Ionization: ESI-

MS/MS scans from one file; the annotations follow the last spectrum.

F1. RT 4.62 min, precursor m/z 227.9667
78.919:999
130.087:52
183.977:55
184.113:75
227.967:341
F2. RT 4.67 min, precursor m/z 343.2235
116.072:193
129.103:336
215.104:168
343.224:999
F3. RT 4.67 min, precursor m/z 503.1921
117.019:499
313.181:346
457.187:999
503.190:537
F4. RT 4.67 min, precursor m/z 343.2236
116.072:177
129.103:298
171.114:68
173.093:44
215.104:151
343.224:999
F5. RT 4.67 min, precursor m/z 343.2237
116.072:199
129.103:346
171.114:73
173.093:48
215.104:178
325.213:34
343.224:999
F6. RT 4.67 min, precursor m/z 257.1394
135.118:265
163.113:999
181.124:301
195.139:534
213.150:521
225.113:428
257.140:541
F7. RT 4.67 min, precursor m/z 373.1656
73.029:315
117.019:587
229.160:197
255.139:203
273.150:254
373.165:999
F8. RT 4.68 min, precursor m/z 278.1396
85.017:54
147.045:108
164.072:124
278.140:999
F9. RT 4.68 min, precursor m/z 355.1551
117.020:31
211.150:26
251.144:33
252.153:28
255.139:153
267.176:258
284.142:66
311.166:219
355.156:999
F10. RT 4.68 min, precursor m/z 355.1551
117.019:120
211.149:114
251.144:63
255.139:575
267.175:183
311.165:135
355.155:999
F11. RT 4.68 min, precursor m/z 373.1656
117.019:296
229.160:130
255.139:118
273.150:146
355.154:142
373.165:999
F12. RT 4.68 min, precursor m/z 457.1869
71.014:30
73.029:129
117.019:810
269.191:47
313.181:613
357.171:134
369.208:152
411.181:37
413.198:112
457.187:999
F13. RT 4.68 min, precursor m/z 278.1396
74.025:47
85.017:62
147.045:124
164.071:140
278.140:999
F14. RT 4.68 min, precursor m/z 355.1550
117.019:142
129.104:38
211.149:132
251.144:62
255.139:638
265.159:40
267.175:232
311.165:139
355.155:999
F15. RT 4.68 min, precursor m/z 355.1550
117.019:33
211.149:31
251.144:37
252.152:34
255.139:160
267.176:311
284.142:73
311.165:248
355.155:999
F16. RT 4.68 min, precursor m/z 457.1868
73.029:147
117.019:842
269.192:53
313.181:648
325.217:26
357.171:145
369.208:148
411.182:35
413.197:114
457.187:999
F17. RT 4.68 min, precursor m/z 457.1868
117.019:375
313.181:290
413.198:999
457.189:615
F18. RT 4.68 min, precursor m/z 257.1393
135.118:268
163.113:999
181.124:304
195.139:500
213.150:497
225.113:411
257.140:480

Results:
F1 (227.9667): Ion C8H7BrNO2-, likely [M-H]- of C8H8BrNO2; structure open.
Peak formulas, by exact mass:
78.919 = Br-
183.977 = C7H7BrN- loss of CO2
227.967 = C8H7BrNO2- (precursor)
F2 (343.2235): Ion C17H31N2O5-, likely [M-H]- of C17H32N2O5; structure open. Class: Carboxylic acids and derivatives.
Chance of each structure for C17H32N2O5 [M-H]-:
CCCCCCCC(O)CC(=O)NCC(=O)NC(C(=O)O)C(C)C (in silico), p=0.22
other, p=0.78
Peak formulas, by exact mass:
116.072 = C5H10NO2-
129.103 = C6H13N2O-
215.104 = C9H15N2O4-
343.224 = C17H31N2O5- (precursor)
F3 (503.1921): The ion is C26H31O10-.
Peak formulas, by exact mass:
117.019 = C4H5O4-
313.181 = C20H25O3-
457.187 = C25H29O8- loss of CH2O2
503.190 = C26H31O10- (precursor)
F4 (343.2236): The ion is C17H31N2O5-.
Peak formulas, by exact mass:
116.072 = C5H10NO2-
129.103 = C6H13N2O-
171.114 = C8H15N2O2-
173.093 = C7H13N2O3-
215.104 = C9H15N2O4-
343.224 = C17H31N2O5- (precursor)
F5 (343.2237): The ion is C17H31N2O5-.
Peak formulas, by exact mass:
116.072 = C5H10NO2-
129.103 = C6H13N2O-
171.114 = C8H15N2O2-
173.093 = C7H13N2O3-
215.104 = C9H15N2O4-
325.213 = C17H29N2O4- loss of H2O
343.224 = C17H31N2O5- (precursor)
F6 (257.1394): The ion is C13H21O5-.
Peak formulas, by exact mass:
135.118 = C10H15-
163.113 = C11H15O- loss of C2H6O4
181.124 = C11H17O2- loss of C2H4O3
195.139 = C12H19O2- loss of CH2O3
213.150 = C12H21O3- loss of CO2
225.113 = C12H17O4- loss of CH4O
257.140 = C13H21O5- (precursor)
F7 (373.1656): The ion is C21H25O6-.
Peak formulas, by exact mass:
73.029 = C3H5O2-
117.019 = C4H5O4-
229.160 = C16H21O-
255.139 = C17H19O2-
273.150 = C17H21O3-
373.165 = C21H25O6- (precursor)
F8 (278.1396): Ion C15H20NO4-, likely [M-H]- of C15H21NO4; structure open.
Chance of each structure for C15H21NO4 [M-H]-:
CC(C)(C)OCC(=O)NC(Cc1ccccc1)C(=O)O, p=0.15
CC(C)CC(O)C(=O)NC(Cc1ccccc1)C(=O)O, p=0.09
2-[(2-butoxyacetyl)amino]-3-phenylpropanoic acid, CCCCOCC(=O)NC(Cc1ccccc1)C(=O)O, p=0.04
other, p=0.72
Peak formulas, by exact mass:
147.045 = C9H7O2-
164.072 = C9H10NO2-
278.140 = C15H20NO4- (precursor)
F9 (355.1551): The ion is C21H23O5-.
Peak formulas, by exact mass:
117.020 = C4H5O4-
211.150 = C16H19-
251.144 = C18H19O-
252.153 = C18H20O-•
255.139 = C17H19O2-
267.176 = C19H23O- loss of C2O4
284.142 = C18H20O3-•
311.166 = C20H23O3- loss of CO2
355.156 = C21H23O5- (precursor)
F10 (355.1551): The ion is C21H23O5-.
Peak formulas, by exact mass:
117.019 = C4H5O4-
211.149 = C16H19-
251.144 = C18H19O-
255.139 = C17H19O2-
267.175 = C19H23O- loss of C2O4
311.165 = C20H23O3- loss of CO2
355.155 = C21H23O5- (precursor)
F11 (373.1656): Ion C21H25O6-, likely [M-H]- of C21H26O6; structure open.
Peak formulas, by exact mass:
117.019 = C4H5O4-
229.160 = C16H21O-
255.139 = C17H19O2-
273.150 = C17H21O3-
373.165 = C21H25O6- (precursor)
F12 (457.1869): The ion is C25H29O8-.
Peak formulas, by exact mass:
73.029 = C3H5O2-
117.019 = C4H5O4-
269.191 = C19H25O-
313.181 = C20H25O3-
357.171 = C21H25O5-
369.208 = C23H29O4- loss of C2O4
411.181 = C24H27O6- loss of CH2O2
413.198 = C24H29O6- loss of CO2
457.187 = C25H29O8- (precursor)
F13 (278.1396): Ion C15H20NO4-, likely [M-H]- of C15H21NO4; structure open.
Chance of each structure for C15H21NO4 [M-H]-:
CC(C)(C)OCC(=O)NC(Cc1ccccc1)C(=O)O, p=0.15
CC(C)CC(O)C(=O)NC(Cc1ccccc1)C(=O)O, p=0.09
2-[(2-butoxyacetyl)amino]-3-phenylpropanoic acid, CCCCOCC(=O)NC(Cc1ccccc1)C(=O)O, p=0.04
other, p=0.72
Peak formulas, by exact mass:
74.025 = C2H4NO2-
147.045 = C9H7O2-
164.071 = C9H10NO2-
278.140 = C15H20NO4- (precursor)
F14 (355.1550): The ion is C21H23O5-.
Peak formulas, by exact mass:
117.019 = C4H5O4-
211.149 = C16H19-
251.144 = C18H19O-
255.139 = C17H19O2-
265.159 = C19H21O- loss of C2H2O4
267.175 = C19H23O- loss of C2O4
311.165 = C20H23O3- loss of CO2
355.155 = C21H23O5- (precursor)
F15 (355.1550): The ion is C21H23O5-.
Peak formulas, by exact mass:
117.019 = C4H5O4-
211.149 = C16H19-
251.144 = C18H19O-
252.152 = C18H20O-•
255.139 = C17H19O2-
267.176 = C19H23O- loss of C2O4
284.142 = C18H20O3-•
311.165 = C20H23O3- loss of CO2
355.155 = C21H23O5- (precursor)
F16 (457.1868): The ion is C25H29O8-.
Peak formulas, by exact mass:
73.029 = C3H5O2-
117.019 = C4H5O4-
269.192 = C19H25O-
313.181 = C20H25O3-
357.171 = C21H25O5-
369.208 = C23H29O4- loss of C2O4
411.182 = C24H27O6- loss of CH2O2
413.197 = C24H29O6- loss of CO2
457.187 = C25H29O8- (precursor)
F17 (457.1868): Ion C25H29O8-, likely [M-H]- of C25H30O8; structure open.
Chance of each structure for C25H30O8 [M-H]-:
CC1=C2CC(=O)OC(C)(C)C2=CCC2(C)C1CC(C)(C(=O)O)C13COC(=O)C21C(=O)C(C)O3, p=0.10
C=C1C2(C)CC3=C4COC5CC(=O)OC(C)(C)C45CCC3(C)C13C(=O)OC(C)C3(O)C(=O)O2 (in silico), p=0.04
other, p=0.86
Peak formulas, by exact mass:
117.019 = C4H5O4-
313.181 = C20H25O3-
413.198 = C24H29O6- loss of CO2
457.189 = C25H29O8- (precursor)
F18 (257.1393): The ion is C13H21O5-.
Peak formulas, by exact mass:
135.118 = C10H15-
163.113 = C11H15O- loss of C2H6O4
181.124 = C11H17O2- loss of C2H4O3
195.139 = C12H19O2- loss of CH2O3
213.150 = C12H21O3- loss of CO2
225.113 = C12H17O4- loss of CH4O
257.140 = C13H21O5- (precursor)
